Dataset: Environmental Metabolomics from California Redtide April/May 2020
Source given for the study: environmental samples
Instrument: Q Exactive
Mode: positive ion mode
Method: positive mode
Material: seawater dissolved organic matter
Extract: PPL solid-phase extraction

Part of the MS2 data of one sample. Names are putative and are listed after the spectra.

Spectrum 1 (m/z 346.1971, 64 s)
mz 86.0970 intens 100 (C5H12N+)
mz 171.1492 intens 79 (C9H19N2O+)
mz 185.1649 intens 71 (C10H21N2O+)
mz 199.1442 intens 32 (C10H19N2O2+)
mz 213.1598 intens 25 (C11H21N2O2+)
mz 148.0604 intens 20 (C5H10NO4+)
mz 346.1975 intens 18 (C15H28N3O6+ (precursor))
mz 158.0813 intens 15 (C7H12NO3+)
mz 247.1289 intens 15 (C10H19N2O5+ (C5H9NO lost))
mz 233.1133 intens 8 (C9H17N2O5+)
mz 129.1025 intens 7 (C6H13N2O+)
mz 84.0814 intens 6 (C5H10N+)
mz 186.1685 intens 6
mz 84.0450 intens 6 (C4H6NO+)
Spectrum 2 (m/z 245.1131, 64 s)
mz 245.1138 intens 100 (C10H17N2O5+ (precursor))
mz 186.1000 intens 22
mz 146.0812 intens 18 (C6H12NO3+ (C4H5NO2 lost))
mz 230.0898 intens 15 (C9H14N2O5+•)
mz 86.0970 intens 13 (C5H12N+)
mz 132.0657 intens 11 (C5H10NO3+)
mz 84.0814 intens 5 (C5H10N+)
mz 129.1024 intens 5 (C6H13N2O+)
mz 209.0922 intens 5 (C10H13N2O3+ (2 H2O lost))
mz 100.0762 intens 3 (C5H10NO+)
mz 137.0711 intens 2 (C7H9N2O+)
mz 84.0450 intens 2 (C4H6NO+)
mz 130.0865 intens 2 (C6H12NO2+)
mz 199.1075 intens 2 (C9H15N2O3+ (CH2O2 lost))
Spectrum 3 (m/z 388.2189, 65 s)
mz 147.0765 intens 100 (C5H11N2O3+)
mz 196.1445 intens 67 (C10H18N3O+)
mz 130.0500 intens 66 (C5H8NO3+)
mz 197.1285 intens 46 (C10H17N2O2+)
mz 84.0450 intens 42 (C4H6NO+)
mz 86.0970 intens 38 (C5H12N+)
mz 224.1394 intens 34 (C11H18N3O2+)
mz 370.2084 intens 31 (C16H28N5O5+ (H2O lost))
mz 214.1550 intens 28 (C10H20N3O2+)
mz 129.0660 intens 20 (C5H9N2O2+)
mz 101.0714 intens 19 (C4H9N2O+)
mz 83.0610 intens 17 (C4H7N2+)
mz 242.1500 intens 16 (C11H20N3O3+)
mz 129.1024 intens 14 (C6H13N2O+)

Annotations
1 (346.1971): Ion C15H28N3O6+, likely [M+H]+ of C15H27N3O6; structure open. Class: Polypeptides.
Chance of each structure for C15H27N3O6 [M+H]+: Leu-Val-Asp, CC(C)CC(N)C(=O)NC(C(=O)NC(CC(=O)O)C(=O)O)C(C)C 0.30; Ile-Val-Asp, CCC(C)C(N)C(=O)NC(C(=O)NC(CC(=O)O)C(=O)O)C(C)C 0.10; none of these 0.60
2 (245.1131): Composition C10H17N2O5+; not identified further. Class: Carboxylic acids and derivatives. May be an in-source fragment.
3 (388.2189): Ion C16H30N5O6+, likely [M+H]+ of C16H29N5O6; structure open. Class: Polypeptides.
Chance of each structure for C16H29N5O6 [M+H]+: Gln-Leu-Gln, CC(C)CC(NC(=O)C(N)CCC(N)=O)C(=O)NC(CCC(N)=O)C(=O)O 0.43; Gln-Ile-Gln, CCC(C)C(NC(=O)C(N)CCC(N)=O)C(=O)NC(CCC(N)=O)C(=O)O 0.06; none of these 0.51
